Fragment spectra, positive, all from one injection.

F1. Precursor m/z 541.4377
strong (>30%): 323.3300 [C22H43O+]
medium (5-30%): 95.0882 102.0911 [C5H12NO+] 112.1334 119.0857 [C9H11+] 134.1005 135.1135 [C5H15N2O2+] 137.1400 138.1337 143.0741 147.0464 147.1136 149.1333 163.1514 175.1498 177.1241 [C7H17N2O3+] 177.1648 182.1256 183.1387 [C11H19O2+] 189.1631 [C14H21+] 193.1226 [C12H17O2+] 195.0683 195.1324 203.1826 215.1775 [C16H23+] 271.2414 [C20H31+] 321.2553 [C24H33+] 324.3363 333.2810 401.3412 [C27H45O2+] 409.3839 [C30H49+] 433.3013 436.3045 483.3354 491.3514 523.5148
Result: The ion is C34H57N2O3+. This ion alone may not settle the call. Confidence 0.97. Retention 16.8 min.

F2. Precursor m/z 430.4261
strong (>30%): 83.0859 [C6H11+] 97.1007 [C7H13+] 111.1158 [C8H15+] 125.1313 [C9H17+] 153.1627 [C11H21+] 353.3749 [C24H49O+ (C2H7NO2 lost)]
medium (5-30%): 85.1017 [C6H13+] 99.1158 [C7H15+] 109.1012 [C8H13+] 113.1316 [C8H17+] 119.0852 [C9H11+] 123.1160 [C9H15+] 127.1474 [C9H19+] 139.1478 [C10H19+] 141.1632 [C10H21+] 149.1302 163.1484 [C12H19+] 167.1778 [C12H23+] 181.1944 [C13H25+] 195.2091 [C14H27+] 209.2254 [C15H29+] 219.2091 [C16H27+] 223.2419 [C16H31+] 237.2569 251.2726 265.2867 279.3009 323.3304 335.3686 [C24H47+ (C2H9NO3 lost)] 351.3617 [C24H47O+ (C2H9NO2 lost)] 354.3817 395.3885 [C26H51O2+ (H2O + NH3 lost)] 396.3873 410.3850 415.2085 428.3932
Result: Ion C26H56NO3+, likely [M+NH4]+ of C26H52O3; structure open. Confidence 0.95. Retention 16.8 min.

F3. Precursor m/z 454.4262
strong (>30%): 377.3775 [C26H49O+ (C2H7NO2 lost)] 437.3994 [C28H53O3+ (NH3 lost)]
medium (5-30%): 97.1009 [C7H13+] 109.1026 111.1168 [C8H15+] 125.1308 335.3248 337.3438 [C23H45O+] 378.3804 395.3875 [C26H51O2+ (C2H5NO lost)] 419.3862 [C28H51O2+ (H2O + NH3 lost)] 438.4032 454.4239 [precursor]
weak (<5%): 81.0685 83.0857 95.0863 [C7H11+] 101.0582 [C5H9O2+] 121.1023 123.1172 [C9H15+] 135.1149 137.1326 [C10H17+] 139.1150 139.1462 149.1335 151.1462 153.1636 163.1486 165.1627 293.2835 321.3211 338.3586 359.3683 [C26H47+ (C2H9NO3 lost)] 379.3906 396.4208 420.4015 439.4069
Result: The ion is C28H56NO3+. Confidence 1.00. Retention 16.6 min.

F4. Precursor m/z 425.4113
strong (>30%): 351.3621 [C24H47O+ (C2H6N2O lost)] 409.3875
medium (5-30%): 95.0854 [C7H11+] 109.1006 [C8H13+] 137.1318 [C10H17+] 149.1306 165.0908 [C10H13O2+] 189.1604 [C9H21N2O2+] 191.1804 203.1748 [C10H23N2O2+] 205.1973 219.2140 323.3299 [C22H43O+] 349.3470 [C24H45O+ (C2H8N2O lost)] 367.3517
weak (<5%): 83.0507 101.0591 121.0992 133.1005 [C10H13+] 135.1129 139.1399 141.1311 161.1300 162.1378 163.1494 171.1308 177.1589 205.1134 229.1967 245.1971 245.2070 352.3586 [C23H46NO+ (C3H7NO lost)] 407.3338 407.4172 410.3747 423.3241
Result: The ion is C26H53N2O2+. This ion alone may not settle the call. Confidence 0.96. Retention 16.8 min.

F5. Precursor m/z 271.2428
strong (>30%): 271.2416 [precursor]
medium (5-30%): 95.0858 [C7H11+] 107.0846 [C8H11+] 109.1010 [C8H13+] 119.0850 [C9H11+] 121.1012 [C9H13+] 133.1006 [C10H13+] 135.1161 [C10H15+] 147.1151 [C11H15+] 149.1319 161.1310 [C12H17+] 163.1471 [C12H19+] 173.1317 [C13H17+ (C7H14 lost)] 175.1476 [C13H19+ (C7H12 lost)] 177.1620 [C13H21+ (C7H10 lost)] 187.1476 [C14H19+ (C6H12 lost)] 189.1646 [C14H21+ (C6H10 lost)] 201.1631 [C15H21+ (C5H10 lost)] 215.1790 [C16H23+ (C4H8 lost)]
weak (<5%): 81.0717 93.0695 [C7H9+] 95.1006 97.1025 105.0692 [C8H9+] 123.1158 [C9H15+] 137.1323 [C10H17+] 145.1001 [C11H13+] 148.1197 150.1352 159.1163 [C12H15+] 176.1495 190.1690 202.1680 203.1837 216.1826 229.1947 [C17H25+ (C3H6 lost)]
Result: The ion is C20H31+. Confidence 1.00. Retention 15.8 min.

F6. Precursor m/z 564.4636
strong (>30%): 177.0549 [C10H9O3+]
medium (5-30%): 145.0280 [C9H5O2+] 178.0588 195.0655 [C10H11O4+] 351.3626 [C24H47O+]
weak (<5%): 97.1008 196.0693 352.3669 353.3747 529.4280
Result: Ion C34H62NO5+, likely [M+NH4]+ of C34H58O5; structure open. Likely class: Cinnamic acids and derivatives. Confidence 0.99. Retention 16.6 min.
Chance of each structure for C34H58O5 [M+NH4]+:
COc1cc(C=CC(=O)OCCCCCCCCCCCCCCCCCCCCCCCCO)ccc1O 0.30
CCCCCCC(O)CCCCCCCCCCCCCCCCCOC(=O)C=Cc1ccc(O)c(OC)c1 (in silico) 0.03
CCCCCCCCCCCCCCCC(O)CCCCCCCCOC(=O)C=Cc1ccc(O)c(OC)c1 (in silico) 0.03
something else 0.64

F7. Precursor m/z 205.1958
strong (>30%): 109.1004 [C8H13+ (C7H12 lost)] 149.1327 205.1962 [precursor]
medium (5-30%): 81.0698 [C6H9+] 82.9583 83.0851 [C6H11+] 95.0841 [C7H11+] 105.0727 107.0832 111.1154 [C8H15+ (C7H10 lost)] 121.0989 123.1136 126.1361 130.0213 135.1187 136.1162 143.0725 146.0577 150.1357 151.1124 153.0909 171.0732 188.0693
weak (<5%): 93.0697 [C7H9+] 96.0875 109.0402 112.1193 119.8882 147.0493 162.1344 179.9770 187.1517 188.0884 190.1470
Result: The ion is C15H25+. Possibly formed in the source. Confidence 1.00. Retention 16.4 min.

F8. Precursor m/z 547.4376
strong (>30%): 177.0551 [C10H9O3+] 195.0660 [C10H11O4+]
medium (5-30%): 145.0282 [C9H5O2+] 178.0585
weak (<5%): 97.1009 111.1162 147.0443 196.0691 337.3466 349.3441
Result: The ion is C34H59O5+. Likely class: Cinnamic acids and derivatives. Confidence 0.99. Retention 16.5 min.

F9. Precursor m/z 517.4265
strong (>30%): 147.0444 [C9H7O2+] 165.0547 [C9H9O3+]
medium (5-30%): 97.1031 109.1008 [C8H13+] 111.1149 119.0474 125.1319 [C9H17+] 139.1485 [C10H19+] 148.0486 353.3781 [C24H49O+] 483.4980 501.5034
weak (<5%): 81.0705 [C6H9+] 83.0864 [C6H11+] 85.0987 88.0775 95.0854 113.1331 123.1210 135.1165 [C10H15+] 137.1306 153.1314 153.1634 163.1496 165.1597 166.0611 171.1378 195.2108 203.1847 209.2257 221.2226 263.2353 354.3795 395.4030 502.5148 503.4794
Result: The ion is C33H57O4+. Confidence 0.98. Retention 16.4 min.

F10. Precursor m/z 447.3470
strong (>30%): 85.1018 [C6H13+] 141.1634 [C10H21+] 149.0227 [C8H5O3+] 177.0532 [C10H9O3+] 195.0649 [C10H11O4+]
medium (5-30%): 71.0861 [C5H11+] 99.1177 [C7H15+] 111.1157 [C8H15+] 142.1673 150.0260 150.1330 167.0308 178.0575 196.0721 [C10H12O4+•] 289.1801 [C18H25O3+] 307.1866 308.1846 367.3882 447.3501 [precursor]
weak (<5%): 95.0832 97.1021 [C7H13+] 109.0991 110.1054 123.1161 125.0917 125.1339 135.1138 139.1457 149.1320 155.1923 165.1621 171.1346 176.1492 195.2036 431.4288 445.4200
Result: Ion C28H47O4+, likely [M+H]+ of C28H46O4; structure open. Likely class: Benzene and substituted derivatives. Confidence 0.94. Retention 15.9 min.
Chance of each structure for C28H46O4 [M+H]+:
CC(CCC(=O)OCC=CCO)C1CCC2C3CCC4CC(O)CCC4(C)C3CCC12C 0.09
CC(CC(=O)OCC(C)(C)C)C1CCC2C3C(O)CC4CC(=O)CCC4(C)C3CCC12C 0.04
Didecyl phthalate, CCCCCCCCCCOC(=O)c1ccccc1C(=O)OCCCCCCCCCC 0.04
something else 0.83

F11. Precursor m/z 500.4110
strong (>30%): 109.1008 [C8H13+] 149.1326 193.1224 [C12H17O2+] 273.2569 [C20H33+]
medium (5-30%): 81.0696 [C6H9+] 88.0775 95.0838 99.0810 [C6H11O+] 107.0856 [C8H11+] 121.1014 [C9H13+] 123.1163 [C9H15+] 133.1021 135.1165 [C10H15+] 137.1318 [C10H17+] 147.0455 147.1144 150.1376 161.1329 [C12H17+] 163.1490 165.0542 [C9H9O3+] 175.1462 177.1617 189.1631 [C14H21+] 191.1782 [C14H23+] 194.1248 203.1774 [C15H23+] 205.1946 [C15H25+] 210.1462 211.1340 217.1945 [C16H25+] 218.1980 228.1582 [C12H22NO3+] 274.2620 349.3467 [C24H45O+] 409.3763 500.4096 [precursor]
Result: The ion is C32H54NO3+. Likely class: Prenol lipids. Confidence 0.99. Retention 16.8 min.

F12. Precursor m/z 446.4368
strong (>30%): 81.0705 [C6H9+] 85.0650 [C5H9O+] 95.0857 [C7H11+] 109.1008 [C8H13+] 123.1165 [C9H15+] 137.1320 [C10H17+] 149.1324 163.1479 [C12H19+] 177.1638 [C13H21+] 191.1802 [C14H23+] 409.3828 429.4113
medium (5-30%): 83.0855 [C6H11+] 111.1157 [C8H15+] 121.1008 [C9H13+] 135.1169 [C10H15+] 151.1479 [C11H19+] 165.1636 [C12H21+] 179.1803 189.1635 [C14H21+] 192.1826 203.1787 [C15H23+] 205.1943 [C15H25+] 207.1765 217.1971 219.2119 231.2106 [C17H27+] 233.2254 [C17H29+] 259.2428 [C19H31+] 261.2572 [C19H33+] 273.2570 [C20H33+] 287.2731 [C21H35+] 410.3863 [C30H50+•] 427.3885 430.4136 446.4366 [precursor]
Result: Ion C30H56NO+, likely [M+NH4]+ of C30H52O; structure open. Confidence 0.82. Retention 16.6 min.

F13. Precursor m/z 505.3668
strong (>30%): 505.3650 [precursor]
medium (5-30%): 311.2343 312.2375 427.3924
weak (<5%): 81.0724 88.0753 95.0854 109.1006 149.1313 191.1784 [C14H23+] 192.1826 205.1958 217.1182 [C12H18NaO2+] 219.2102 [C16H27+] 245.1172 313.2437 409.3820 410.3840 428.3975 461.3754 [C31H50NaO+ (CO2 lost)] 462.3814 469.4041 470.4077 487.3746 489.4135 490.4131 503.3478
Result: The ion is C32H50NaO3+. This ion alone may not settle the call. Confidence 0.98. Retention 15.8 min.

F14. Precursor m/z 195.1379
strong (>30%): 79.0555 81.0705 [C6H9+] 93.0691 [C7H9+] 95.0854 [C7H11+] 107.0480 [C7H7O+ (C5H12O lost)] 107.0847 [C8H11+ (C4H8O2 lost)] 109.1004 [C8H13+ (C4H6O2 lost)] 149.1313 177.1271 [C12H17O+ (H2O lost)] 195.1361 [precursor]
medium (5-30%): 83.0494 [C5H7O+] 83.0854 [C6H11+] 95.0484 [C6H7O+] 96.0892 97.0646 [C6H9O+ (C6H10O lost)] 97.1009 [C7H13+ (C5H6O2 lost)] 98.0671 99.0421 111.0437 [C6H7O2+ (C6H12 lost)] 111.0803 [C7H11O+ (C5H8O lost)] 117.0685 [C9H9+ (C3H10O2 lost)] 121.0617 121.0988 125.0583 [C7H9O2+ (C5H10 lost)] 133.0997 [C10H13+ (C2H6O2 lost)] 135.0816 139.0730 147.1159 [C11H15+ (CH4O2 lost)] 150.1349 153.0911 [C9H13O2+ (C3H6 lost)] 159.1177 177.0510
weak (<5%): 91.0550 [C7H7+] 94.0735 97.0264 131.0873
Result: The ion is C12H19O2+. Confidence 1.00. Retention 16.3 min.

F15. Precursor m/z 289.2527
strong (>30%): 271.2404 [C20H31+ (H2O lost)] 289.2517 [precursor]
medium (5-30%): 81.0691 [C6H9+] 93.0682 95.0829 107.0856 [C8H11+] 109.1003 [C8H13+] 119.0832 121.1011 [C9H13+] 123.1152 [C9H15+] 133.1033 135.1154 [C10H15+] 137.1327 [C10H17+] 147.1181 149.1325 159.1168 [C12H15+] 161.1318 [C12H17+] 163.1492 165.1300 173.1296 175.1478 [C13H19+] 177.1639 [C13H21+] 179.1434 [C12H19O+] 187.1473 [C14H19+] 189.1607 191.1781 [C14H23+ (C6H10O lost)] 193.1552 201.1623 [C15H21+ (C5H12O lost)] 203.1756 207.1703 215.1785 [C16H23+ (C4H10O lost)] 219.1747 [C15H23O+ (C5H10 lost)] 233.1880 [C16H25O+ (C4H8 lost)] 272.2469
weak (<5%): 111.1169 [C8H15+] 145.1031
Result: The ion is C20H33O+. Confidence 0.99. Retention 16.0 min.

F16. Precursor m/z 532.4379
strong (>30%): 147.0440 [C9H7O2+] 351.3631 [C24H47O+]
medium (5-30%): 148.0483 352.3661
weak (<5%): 119.0492 148.0690 163.0384 165.0541 [C9H9O3+] 181.0478 193.0508 353.3734
Result: Ion C33H58NO4+, likely [M+NH4]+ of C33H54O4; structure open. Likely class: Cinnamic acids and derivatives. Confidence 0.93. Retention 16.5 min.

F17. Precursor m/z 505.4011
strong (>30%): 177.0539 [C10H9O3+] 195.0648 [C10H11O4+] 447.3450 [C28H47O4+ (C2H6N2 lost)] 489.4158 490.4117
medium (5-30%): 109.0635 [C7H9O+] 123.1153 [C9H15+] 143.0844 [C11H11+] 163.0395 [C9H7O3+] 178.0579 189.0903 [C12H13O2+] 235.1327 [C14H19O3+] 263.1323 301.2148 [C20H29O2+] 302.2183 329.2484 [C22H33O2+] 448.3531 [C28H48O4+•] 487.3732
weak (<5%): 88.0762 97.1014 145.0244 153.0359 165.0955 179.0678 182.0495 195.1398 196.0642 215.1618 217.1193 227.1006 231.1768 245.1190 274.2563 325.3427 471.4095 488.3764
Result: The ion is C30H53N2O4+. This ion alone may not settle the call. Confidence 0.97. Retention 16.3 min.

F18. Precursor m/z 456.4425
strong (>30%): 377.3763 [C26H49O+ (C2H9NO2 lost)] 378.3783
medium (5-30%): 83.0856 [C6H11+] 95.0860 [C7H11+] 97.1006 [C7H13+] 109.1005 [C8H13+] 111.1165 [C8H15+] 123.1178 125.1324 [C9H17+] 137.1312 [C10H17+] 139.1464 151.1492 153.1624 [C11H21+] 165.1634 [C12H21+] 167.1794 [C12H23+] 181.1959 349.3448 350.3479 361.3822 [C26H49+ (C2H9NO3 lost)] 362.3839 379.3879 380.3918 421.4060 437.3955
weak (<5%): 81.0697 179.1777 195.2127 207.2083 209.2284 235.2397 265.2894 291.2998 297.3018 351.3501 399.3648 422.4030
Result: Ion C28H58NO3+, likely [M+NH4]+ of C28H54O3; structure open. Confidence 0.98. Retention 16.9 min.

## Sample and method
Source: Euphorbia hirta
Instrument: Maxis II q-TOF
Study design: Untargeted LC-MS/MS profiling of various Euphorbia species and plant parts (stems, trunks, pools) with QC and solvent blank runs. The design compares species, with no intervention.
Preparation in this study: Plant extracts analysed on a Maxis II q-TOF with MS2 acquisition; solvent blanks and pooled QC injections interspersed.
Material: stem
Project: Various plant parts
MassIVE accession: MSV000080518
